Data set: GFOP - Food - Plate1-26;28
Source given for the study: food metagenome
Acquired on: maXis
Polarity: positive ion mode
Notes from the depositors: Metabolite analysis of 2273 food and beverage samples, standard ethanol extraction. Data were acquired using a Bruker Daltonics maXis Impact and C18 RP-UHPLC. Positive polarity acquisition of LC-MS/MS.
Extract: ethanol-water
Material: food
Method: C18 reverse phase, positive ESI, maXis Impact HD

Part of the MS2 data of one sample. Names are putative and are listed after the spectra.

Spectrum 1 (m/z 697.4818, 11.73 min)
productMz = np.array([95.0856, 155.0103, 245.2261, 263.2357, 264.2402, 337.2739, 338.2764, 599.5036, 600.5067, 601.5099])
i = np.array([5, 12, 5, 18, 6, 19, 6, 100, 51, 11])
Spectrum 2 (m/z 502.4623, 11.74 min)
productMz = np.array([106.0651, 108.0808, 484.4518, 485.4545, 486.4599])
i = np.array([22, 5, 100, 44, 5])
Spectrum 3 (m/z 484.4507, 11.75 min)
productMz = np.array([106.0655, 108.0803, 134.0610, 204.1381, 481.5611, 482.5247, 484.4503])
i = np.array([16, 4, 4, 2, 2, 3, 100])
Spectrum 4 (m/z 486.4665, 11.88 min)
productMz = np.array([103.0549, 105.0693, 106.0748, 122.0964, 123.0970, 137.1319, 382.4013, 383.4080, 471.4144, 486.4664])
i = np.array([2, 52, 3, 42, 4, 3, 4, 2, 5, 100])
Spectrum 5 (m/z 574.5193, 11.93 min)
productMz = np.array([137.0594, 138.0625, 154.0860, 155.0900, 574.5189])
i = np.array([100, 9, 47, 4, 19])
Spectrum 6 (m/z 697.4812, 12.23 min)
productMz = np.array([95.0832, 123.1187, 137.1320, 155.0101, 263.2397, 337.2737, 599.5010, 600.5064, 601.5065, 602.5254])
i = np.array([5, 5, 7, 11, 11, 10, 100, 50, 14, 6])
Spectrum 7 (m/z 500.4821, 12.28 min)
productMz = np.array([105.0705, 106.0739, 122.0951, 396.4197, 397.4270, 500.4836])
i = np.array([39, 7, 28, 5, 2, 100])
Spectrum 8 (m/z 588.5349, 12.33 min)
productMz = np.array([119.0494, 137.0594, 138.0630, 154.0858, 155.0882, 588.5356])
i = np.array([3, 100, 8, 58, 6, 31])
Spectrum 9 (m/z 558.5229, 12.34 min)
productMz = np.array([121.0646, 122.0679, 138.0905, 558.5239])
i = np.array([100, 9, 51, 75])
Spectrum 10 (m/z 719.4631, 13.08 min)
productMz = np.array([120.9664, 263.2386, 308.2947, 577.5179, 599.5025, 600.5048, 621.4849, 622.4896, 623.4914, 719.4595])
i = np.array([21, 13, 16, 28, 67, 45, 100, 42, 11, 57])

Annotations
1 (697.4818): Ion C39H70O8P+, likely [M+H]+ of C39H69O8P; structure open. Likely class: Glycerophospholipids.
Fragment ions: 95.0856 C7H11+; 155.0103 C3H8O5P+; 245.2261 C18H29+; 263.2357 C18H31O+; 337.2739 C21H37O3+; 599.5036 C39H67O4+ (loss of H3PO4)
2 (502.4623): Ion C33H60NO2+, likely [M+H]+ of C33H59NO2; structure open.
Fragment ions: 106.0651 C7H8N+; 108.0808 C7H10N+; 484.4518 C33H58NO+ (loss of H2O)
3 (484.4507): Composition C33H58NO+; not identified further. Another ion of the same compound would help confirm this.
Fragment ions: 106.0655 C7H8N+; 108.0803 C7H10N+; 204.1381 C13H18NO+; 484.4503 C33H58NO+ (precursor)
4 (486.4665): Ion C33H60NO+, likely [M+H]+ of C33H59NO; structure open. Likely class: Fatty Acyls.
Possible structures for C33H59NO [M+H]+ (probability): CCCCCCCCCCCCCCCCCCCCCCCCC(=O)NCCc1ccccc1 (in silico), p=14%; none of these, p=86%
Fragment ions: 103.0549 C8H7+; 105.0693 C8H9+; 122.0964 C8H12N+; 137.1319 C10H17+; 486.4664 C33H60NO+ (precursor)
5 (574.5193): Level 2: C37H67NO3 | [M+H]+ | CCCCCCCCCCCCCCCCCCCCCCCCCCCCC(=O)NCCc1ccc(O)c(O)c1 Branching and double-bond position are not determined by this spectrum.
Fragment ions: 137.0594 C8H9O2+; 154.0860 C8H12NO2+; 574.5189 C37H68NO3+ (precursor)
6 (697.4812): Ion C39H70O8P+, likely [M+H]+ of C39H69O8P; structure open. Likely class: Glycerophospholipids.
Fragment ions: 137.1320 C10H17+; 155.0101 C3H8O5P+; 337.2737 C21H37O3+; 599.5010 C39H67O4+ (loss of H3PO4)
7 (500.4821): Ion C34H62NO+, likely [M+H]+ of C34H61NO; structure open. Likely class: Fatty Acyls.
Possible structures for C34H61NO [M+H]+ (probability): CCCCCCCCCCCCCCCCCCCCCCCCCC(=O)NCCc1ccccc1 (in silico), p=14%; none of these, p=86%
Fragment ions: 105.0705 C8H9+; 396.4197 C26H54NO+ (loss of C8H8); 500.4836 C34H62NO+ (precursor)
8 (588.5349): Level 2: C38H69NO3 | [M+H]+ | CCCCCCCCCCCCCCCCCCCCCCCCCCCCCC(=O)NCCc1ccc(O)c(O)c1 The spectrum does not place double bonds or branches.
Fragment ions: 119.0494 C8H7O+; 137.0594 C8H9O2+; 154.0858 C8H12NO2+; 588.5356 C38H70NO3+ (precursor)
9 (558.5229): Composition C37H68NO2+; not identified further. Likely class: Phenols.
Fragment ions: 121.0646 C8H9O+; 138.0905 C8H12NO+; 558.5239 C37H68NO2+ (precursor)
10 (719.4631): [M+Na]+ of PA 36:4, C39H69O8P. Another ion of the same compound would help confirm this.
Fragment ions: 577.5179 C37H69O4+ (loss of C2NaO4P); 599.5025 C37H68NaO4+ (loss of C2HO4P); 621.4849 C39H66NaO4+ (loss of H3PO4); 719.4595 C39H69NaO8P+ (precursor)
